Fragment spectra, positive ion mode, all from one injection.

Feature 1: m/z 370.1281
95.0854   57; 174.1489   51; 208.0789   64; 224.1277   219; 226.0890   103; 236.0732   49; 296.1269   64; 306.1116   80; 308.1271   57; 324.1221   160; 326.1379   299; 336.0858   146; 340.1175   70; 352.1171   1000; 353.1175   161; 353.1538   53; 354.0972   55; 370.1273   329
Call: Tentative composition C20H20NO6+. Eluted at 264 s.
Annotated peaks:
  95.0854 C7H11+
  296.1269 C18H18NO3+ (C2H2O3 lost)
  306.1116 C19H16NO3+ (CH2O2 + H2O lost)
  308.1271 C19H18NO3+ (CH2O3 lost)
  324.1221 C19H18NO4+ (CH2O2 lost)
  326.1379 C19H20NO4+ (CO2 lost)
  336.0858 C19H14NO5+ (CH6O lost)
  340.1175 C19H18NO5+ (CH2O lost)
  352.1171 C20H18NO5+ (H2O lost)
  354.0972 C19H16NO6+ (CH4 lost)
  370.1273 precursor

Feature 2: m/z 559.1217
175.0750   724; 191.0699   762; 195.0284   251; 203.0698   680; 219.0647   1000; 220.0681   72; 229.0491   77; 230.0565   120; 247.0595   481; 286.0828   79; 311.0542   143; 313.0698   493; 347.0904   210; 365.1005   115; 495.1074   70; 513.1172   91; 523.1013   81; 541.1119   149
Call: Composition C30H23O11+; not identified further. Eluted at 264 s.
Annotated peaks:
  175.0750 C11H11O2+
  191.0699 C11H11O3+
  195.0284 C9H7O5+
  203.0698 C12H11O3+
  219.0647 C12H11O4+
  229.0491 C13H9O4+
  230.0565 C13H10O4+•
  247.0595 C13H11O5+
  311.0542 C17H11O6+
  313.0698 C17H13O6+
  347.0904 C21H15O5+
  365.1005 C21H17O6+ (C9H6O5 lost)
  495.1074 C29H19O8+ (CH2O2 + H2O lost)
  513.1172 C29H21O9+ (CH2O2 lost)
  523.1013 C30H19O9+ (2 H2O lost)
  541.1119 C30H21O10+ (H2O lost)

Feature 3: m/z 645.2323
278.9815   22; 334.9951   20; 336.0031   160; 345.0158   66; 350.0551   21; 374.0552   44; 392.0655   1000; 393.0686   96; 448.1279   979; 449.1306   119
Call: No confident match or formula. Eluted at 270 s.

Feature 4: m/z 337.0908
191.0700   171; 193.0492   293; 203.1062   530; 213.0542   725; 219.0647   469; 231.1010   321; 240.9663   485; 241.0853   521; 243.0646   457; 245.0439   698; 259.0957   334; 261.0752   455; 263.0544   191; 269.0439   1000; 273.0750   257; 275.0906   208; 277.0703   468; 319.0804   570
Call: Composition C16H17O8+; not identified further. Eluted at 271 s.
Annotated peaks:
  191.0700 C11H11O3+ (C5H6O5 lost)
  193.0492 C10H9O4+ (C6H8O4 lost)
  203.1062 C13H15O2+ (C3H2O6 lost)
  213.0542 C13H9O3+ (C3H8O5 lost)
  219.0647 C12H11O4+ (C4H6O4 lost)
  231.1010 C14H15O3+ (C2H2O5 lost)
  241.0853 C15H13O3+ (CH4O5 lost)
  243.0646 C14H11O4+ (C2H6O4 lost)
  245.0439 C13H9O5+ (C3H8O3 lost)
  259.0957 C15H15O4+ (CH2O4 lost)
  261.0752 C14H13O5+ (C2H4O3 lost)
  263.0544 C13H11O6+ (C3H6O2 lost)
  269.0439 C15H9O5+ (CH8O3 lost)
  273.0750 C15H13O5+ (CH2O2 + H2O lost)
  275.0906 C15H15O5+ (CH2O3 lost)
  277.0703 C14H13O6+ (C2H4O2 lost)
  319.0804 C16H15O7+ (H2O lost)

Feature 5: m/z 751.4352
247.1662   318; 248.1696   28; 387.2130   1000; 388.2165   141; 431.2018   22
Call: No annotation. Eluted at 272 s.

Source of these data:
Source: Alternaria
Mass spectrometer: Q Exactive
Time: 3 weeks
Material: fungal culture extract
Extract: ethyl acetate
Method: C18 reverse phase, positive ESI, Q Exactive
Data set: Chemical and Genetic Fungal Diversity
Tags: LCMS, ALTERNARIA
MassIVE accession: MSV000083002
